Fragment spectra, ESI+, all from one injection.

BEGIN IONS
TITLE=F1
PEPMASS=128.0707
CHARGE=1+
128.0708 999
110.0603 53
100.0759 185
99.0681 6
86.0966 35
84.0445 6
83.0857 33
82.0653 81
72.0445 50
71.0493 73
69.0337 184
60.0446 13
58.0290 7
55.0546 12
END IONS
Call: Level 3: related to the [M+H-H2O]+ ion of 5-aminolevulinic acid, NCC(=O)CCC(=O)O, with +CH2 (+14.0157 Da). Ion formula C6H10NO2+. Likely change: one more CH2 (methylated form or homolog). The formula is firmer than the structure. Eluted at 11.9 min.
Assigned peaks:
- 60.0446: C2H6NO+ loss of C4H4O
- 69.0337: C4H5O+ loss of C2H5NO
- 72.0445: C3H6NO+ loss of C3H4O
- 82.0653: C5H8N+ loss of CH2O2
- 84.0445: C4H6NO+ loss of C2H4O
- 100.0759: C5H10NO+ loss of CO
- 110.0603: C6H8NO+ loss of H2O
- 128.0708: C6H10NO2+ (precursor)

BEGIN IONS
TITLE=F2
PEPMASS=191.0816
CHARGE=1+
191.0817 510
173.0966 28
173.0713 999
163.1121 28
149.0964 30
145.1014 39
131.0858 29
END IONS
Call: Ion C10H11N2O2+, likely [M+H]+ of C10H10N2O2; structure open. Eluted at 12.5 min.
Assigned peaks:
- 173.0713: C10H9N2O+ loss of H2O
- 191.0817: C10H11N2O2+ (precursor)
Possible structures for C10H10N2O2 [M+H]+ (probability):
- 2-[(1S)-1-hydroxyethyl]-1H-quinazolin-4-one, CC(O)c1nc(O)c2ccccc2n1, p=0.12
- O=c1[nH]c2cccc3c2n1CCC3O, p=0.06
- 2-hydroxy-2,3-dihydro-1H-pyrazolo[1,2-a]indazol-5-one, O=c1c2ccccc2n2n1CC(O)C2, p=0.04
- something else, p=0.78

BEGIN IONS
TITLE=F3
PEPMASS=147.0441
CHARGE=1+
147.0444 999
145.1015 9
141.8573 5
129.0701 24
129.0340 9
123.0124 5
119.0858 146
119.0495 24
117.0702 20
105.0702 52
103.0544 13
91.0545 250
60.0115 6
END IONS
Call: The ion is C9H7O2+. Eluted at 12.5 min.
Assigned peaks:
- 91.0545: C7H7+ loss of C2O2
- 103.0544: C8H7+ loss of CO2
- 119.0495: C8H7O+ loss of CO
- 147.0444: C9H7O2+ (precursor)

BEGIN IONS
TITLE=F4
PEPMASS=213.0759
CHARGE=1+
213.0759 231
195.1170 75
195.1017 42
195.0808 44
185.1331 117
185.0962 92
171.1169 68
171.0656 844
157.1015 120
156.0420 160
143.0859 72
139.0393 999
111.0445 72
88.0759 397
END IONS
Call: Ion C10H13O5+, likely [M+H]+ of C10H12O5; structure open. Eluted at 13.3 min.
Assigned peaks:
- 111.0445: C6H7O2+
- 139.0393: C7H7O3+ loss of C3H6O2
- 156.0420: C7H8O4+•
- 171.0656: C8H11O4+ loss of C2H2O
- 213.0759: C10H13O5+ (precursor)
Possible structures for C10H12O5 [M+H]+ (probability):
- (4-hydroxy-3,5-dimethoxyphenyl) acetate, COc1cc(OC(C)=O)cc(OC)c1O, p=0.08
- (2-hydroxy-4,5-dimethoxyphenyl) acetate, COc1cc(O)c(OC(C)=O)cc1OC, p=0.03
- something else, p=0.89

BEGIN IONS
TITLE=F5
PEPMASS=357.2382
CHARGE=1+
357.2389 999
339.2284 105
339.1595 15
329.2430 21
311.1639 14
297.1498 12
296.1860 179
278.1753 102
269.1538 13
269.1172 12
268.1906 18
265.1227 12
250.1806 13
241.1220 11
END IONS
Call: The ion is C18H33N2O5+. Eluted at 13.5 min.
Assigned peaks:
- 250.1806: C15H24NO2+
- 268.1906: C15H26NO3+ loss of C3H7NO2
- 278.1753: C16H24NO3+ loss of C2H9NO2
- 296.1860: C16H26NO4+ loss of C2H7NO
- 329.2430: C17H33N2O4+ loss of CO
- 339.2284: C18H31N2O4+ loss of H2O
- 357.2389: C18H33N2O5+ (precursor)

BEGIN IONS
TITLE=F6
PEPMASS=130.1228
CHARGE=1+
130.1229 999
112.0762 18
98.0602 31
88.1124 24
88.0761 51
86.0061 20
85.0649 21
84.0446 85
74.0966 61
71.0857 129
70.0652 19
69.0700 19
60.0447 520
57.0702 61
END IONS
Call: Ion C7H16NO+, likely [M+H]+ of C7H15NO; structure open. Eluted at 13.8 min.
Assigned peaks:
- 57.0702: C4H9+ loss of C3H7NO
- 60.0447: C2H6NO+ loss of C5H10
- 71.0857: C5H11+ loss of C2H5NO
- 74.0966: C4H12N+ loss of C3H4O
- 85.0649: C5H9O+ loss of C2H7N
- 88.0761: C4H10NO+ loss of C3H6
- 88.1124: C5H14N+ loss of C2H2O
- 130.1229: C7H16NO+ (precursor)
Possible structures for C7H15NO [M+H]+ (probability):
- N-pentylacetamide, CCCCCNC(C)=O, p=0.07
- N-(3-Methylbutyl)acetamide, CC(=O)NCCC(C)C, p=0.04
- something else, p=0.89

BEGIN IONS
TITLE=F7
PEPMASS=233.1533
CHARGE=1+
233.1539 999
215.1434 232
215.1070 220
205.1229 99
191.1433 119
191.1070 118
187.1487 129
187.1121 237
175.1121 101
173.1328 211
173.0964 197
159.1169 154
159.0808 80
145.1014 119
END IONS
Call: The ion is C15H21O2+. Eluted at 14.4 min.
Assigned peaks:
- 145.1014: C11H13+ loss of C4H8O2
- 159.0808: C11H11O+ loss of C4H10O
- 159.1169: C12H15+ loss of C3H6O2
- 173.0964: C12H13O+ loss of C3H8O
- 173.1328: C13H17+ loss of C2H4O2
- 175.1121: C12H15O+ loss of C3H6O
- 187.1121: C13H15O+ loss of C2H6O
- 187.1487: C14H19+ loss of CH2O2
- 191.1070: C12H15O2+ loss of C3H6
- 191.1433: C13H19O+ loss of C2H2O
- 205.1229: C13H17O2+ loss of C2H4
- 215.1434: C15H19O+ loss of H2O
- 233.1539: C15H21O2+ (precursor)

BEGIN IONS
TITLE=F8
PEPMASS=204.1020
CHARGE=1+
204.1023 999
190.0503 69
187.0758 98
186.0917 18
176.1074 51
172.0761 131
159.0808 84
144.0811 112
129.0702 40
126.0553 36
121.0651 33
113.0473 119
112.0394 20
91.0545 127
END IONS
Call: The ion is C12H14NO2+. Eluted at 14.7 min.
Assigned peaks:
- 91.0545: C7H7+
- 112.0394: C5H6NO2+ loss of C7H8
- 121.0651: C8H9O+ loss of C4H5NO
- 126.0553: C6H8NO2+ loss of C6H6
- 129.0702: C10H9+ loss of C2H5NO2
- 144.0811: C10H10N+ loss of C2H4O2
- 159.0808: C11H11O+ loss of CH3NO
- 172.0761: C11H10NO+ loss of CH4O
- 176.1074: C11H14NO+ loss of CO
- 186.0917: C12H12NO+ loss of H2O
- 187.0758: C12H11O2+ loss of NH3
- 204.1023: C12H14NO2+ (precursor)

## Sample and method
MS platform: Q Exactive HF
Sample: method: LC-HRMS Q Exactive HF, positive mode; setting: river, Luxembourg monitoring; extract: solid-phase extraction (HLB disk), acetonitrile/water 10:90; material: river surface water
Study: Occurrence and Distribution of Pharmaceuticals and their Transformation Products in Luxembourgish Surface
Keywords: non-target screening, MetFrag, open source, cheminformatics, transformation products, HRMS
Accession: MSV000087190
